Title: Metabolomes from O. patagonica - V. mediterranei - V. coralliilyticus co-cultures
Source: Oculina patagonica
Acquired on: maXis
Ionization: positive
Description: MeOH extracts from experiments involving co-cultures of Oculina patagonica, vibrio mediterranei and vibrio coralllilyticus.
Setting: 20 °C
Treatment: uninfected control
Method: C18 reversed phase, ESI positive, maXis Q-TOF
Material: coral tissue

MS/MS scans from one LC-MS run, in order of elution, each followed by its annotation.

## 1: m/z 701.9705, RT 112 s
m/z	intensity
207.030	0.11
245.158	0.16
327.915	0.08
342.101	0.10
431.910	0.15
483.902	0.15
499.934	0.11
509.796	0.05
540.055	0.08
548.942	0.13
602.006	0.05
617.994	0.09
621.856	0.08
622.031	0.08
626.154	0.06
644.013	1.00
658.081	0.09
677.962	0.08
Formula C20H23BrFNO18 ([M+K]+), rings plus double bonds: 9. No structure assigned.
Fragment ions: 644.013: C20H23BrNO18+ (FK lost); 617.994: C18H21BrNO18+ (C2H2FK lost); 548.942: C17H16BrFKO12+

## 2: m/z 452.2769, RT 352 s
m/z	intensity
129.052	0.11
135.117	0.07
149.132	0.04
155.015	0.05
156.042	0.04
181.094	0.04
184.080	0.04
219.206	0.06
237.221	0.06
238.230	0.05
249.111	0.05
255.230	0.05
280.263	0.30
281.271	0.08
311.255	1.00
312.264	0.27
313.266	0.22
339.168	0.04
LPE 16:1, C21H42NO7P, [M+H]+; lysophosphatidylethanolamine by its class-specific fragments. Double-bond position and branching are not determined.
Fragment ions: 280.263: C18H34NO+; 237.221: C16H29O+; 149.132: C11H17+; 135.117: C10H15+

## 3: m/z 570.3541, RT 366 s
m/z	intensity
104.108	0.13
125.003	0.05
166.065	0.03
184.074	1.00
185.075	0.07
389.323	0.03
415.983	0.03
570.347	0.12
[M+H]+ of LPC 22:5, C30H52NO7P (rule-based lipid annotation).
Fragment ions: 184.074: C5H15NO4P+; 104.108: C5H14NO+

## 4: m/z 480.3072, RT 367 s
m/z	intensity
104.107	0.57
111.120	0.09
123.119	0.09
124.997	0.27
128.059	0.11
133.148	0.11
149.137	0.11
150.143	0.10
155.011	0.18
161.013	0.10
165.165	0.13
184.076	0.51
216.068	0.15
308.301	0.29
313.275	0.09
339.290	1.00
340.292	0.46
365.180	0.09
Composition C23H47NO7P+; not identified further. Class: Glycerophospholipids. (p = 0.99).
Fragment ions: 339.290: C21H39O3+; 313.275: C19H37O3+; 184.076: C12H10NO+; 165.165: C12H21+; 155.011: C3H8O5P+; 104.107: C5H14NO+

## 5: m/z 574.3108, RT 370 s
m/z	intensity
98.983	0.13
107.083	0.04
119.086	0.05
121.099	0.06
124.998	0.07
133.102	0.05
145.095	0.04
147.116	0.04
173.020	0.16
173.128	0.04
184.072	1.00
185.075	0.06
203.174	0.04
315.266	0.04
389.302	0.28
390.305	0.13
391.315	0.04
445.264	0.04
Composition C28H49NO9P+; not identified further. (p = 1.00).
Fragment ions: 315.266: C22H35O+; 173.020: C3H10O6P+; 133.102: C10H13+; 119.086: C9H11+; 98.983: H4O4P+

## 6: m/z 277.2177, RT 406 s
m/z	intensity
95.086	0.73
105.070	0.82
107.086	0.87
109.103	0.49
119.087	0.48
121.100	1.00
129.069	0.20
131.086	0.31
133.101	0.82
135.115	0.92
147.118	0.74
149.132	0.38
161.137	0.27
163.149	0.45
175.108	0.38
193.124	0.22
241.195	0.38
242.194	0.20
Composition C18H29O2+; not identified further. (p = 1.00).
Fragment ions: 241.195: C18H25+ (2 H2O lost); 193.124: C12H17O2+ (C6H12 lost); 163.149: C12H19+; 149.132: C11H17+; 147.118: C11H15+; 133.101: C10H13+; 131.086: C10H11+; 121.100: C9H13+; 107.086: C8H11+; 105.070: C8H9+; 95.086: C7H11+

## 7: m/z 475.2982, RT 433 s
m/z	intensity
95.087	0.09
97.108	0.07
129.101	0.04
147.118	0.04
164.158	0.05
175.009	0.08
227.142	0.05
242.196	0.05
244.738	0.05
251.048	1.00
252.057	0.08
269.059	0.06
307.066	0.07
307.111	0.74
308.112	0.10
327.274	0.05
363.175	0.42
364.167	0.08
Likely formula C28H43O4P ([M+H]+, ion C28H44O4P+). (p = 0.92).
Fragment ions: 363.175: C20H28O4P+; 307.111: C16H20O4P+; 147.118: C11H15+
Possible structures for C28H43O4P [M+H]+ (probability): bis(2,4-ditert-butylphenyl) hydrogen phosphate, CC(C)(C)c1ccc(OP(=O)(O)Oc2ccc(C(C)(C)C)cc2C(C)(C)C)c(C(C)(C)C)c1 (0.38); bis(4-tert-butylphenyl) 2-ethylhexyl phosphate, CCCCC(CC)COP(=O)(Oc1ccc(C(C)(C)C)cc1)Oc1ccc(C(C)(C)C)cc1 (0.10); CC(C)(C)CC(C)(C)c1ccc(OP(=O)(O)Oc2ccc(C(C)(C)CC(C)(C)C)cc2)cc1 (0.05); not listed (0.47)

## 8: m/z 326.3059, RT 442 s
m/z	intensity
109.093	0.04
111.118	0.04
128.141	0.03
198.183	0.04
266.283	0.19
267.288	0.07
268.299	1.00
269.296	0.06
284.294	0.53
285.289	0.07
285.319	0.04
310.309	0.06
Composition C20H40NO2+; not identified further. (p = 0.99).
Fragment ions: 284.294: C18H38NO+ (C2H2O lost); 268.299: C18H38N+ (C2H2O2 lost); 266.283: C18H36N+ (C2H4O2 lost)

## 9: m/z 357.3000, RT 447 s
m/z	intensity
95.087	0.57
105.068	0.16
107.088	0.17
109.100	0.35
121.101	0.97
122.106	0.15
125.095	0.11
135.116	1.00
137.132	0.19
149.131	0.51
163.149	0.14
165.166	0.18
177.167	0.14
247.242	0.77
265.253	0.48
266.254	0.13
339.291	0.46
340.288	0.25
Level 3: C21H40O4 | [M+H]+ | MG 18:1 or isomer. Double-bond position and branching are not determined.
Fragment ions: 339.291: C21H39O3+ (H2O lost); 265.253: C18H33O+ (C3H8O3 lost); 247.242: C18H31+; 163.149: C12H19+; 137.132: C10H17+; 135.116: C10H15+; 121.101: C9H13+; 109.100: C8H13+; 95.087: C7H11+

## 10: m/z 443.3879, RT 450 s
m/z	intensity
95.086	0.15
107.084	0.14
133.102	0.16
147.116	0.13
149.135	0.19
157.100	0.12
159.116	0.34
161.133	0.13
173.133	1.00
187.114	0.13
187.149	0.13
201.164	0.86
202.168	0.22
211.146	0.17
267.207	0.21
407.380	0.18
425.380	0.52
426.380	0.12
Composition C30H51O2+; not identified further. (p = 0.99).
Fragment ions: 425.380: C30H49O+ (H2O lost); 201.164: C15H21+; 187.149: C14H19+; 173.133: C13H17+; 161.133: C12H17+; 159.116: C12H15+; 157.100: C12H13+; 147.116: C11H15+; 133.102: C10H13+; 95.086: C7H11+

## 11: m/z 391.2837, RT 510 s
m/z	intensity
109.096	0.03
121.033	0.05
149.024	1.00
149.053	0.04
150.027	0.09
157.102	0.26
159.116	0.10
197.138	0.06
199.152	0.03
Likely formula C24H38O4 ([M+H]+, ion C24H39O4+). (p = 0.92).
Fragment ions: 159.116: C12H15+; 157.102: C12H13+; 149.024: C8H5O3+

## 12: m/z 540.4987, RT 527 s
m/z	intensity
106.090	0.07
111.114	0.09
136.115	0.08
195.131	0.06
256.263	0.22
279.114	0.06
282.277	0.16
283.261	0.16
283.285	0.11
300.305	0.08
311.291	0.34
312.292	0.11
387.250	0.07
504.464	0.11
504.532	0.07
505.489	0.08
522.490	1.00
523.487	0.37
Composition C33H66NO4+; not identified further. (p = 0.98).
Fragment ions: 522.490: C33H64NO3+ (H2O lost); 312.292: C19H38NO2+; 283.261: C18H35O2+; 256.263: C16H34NO+
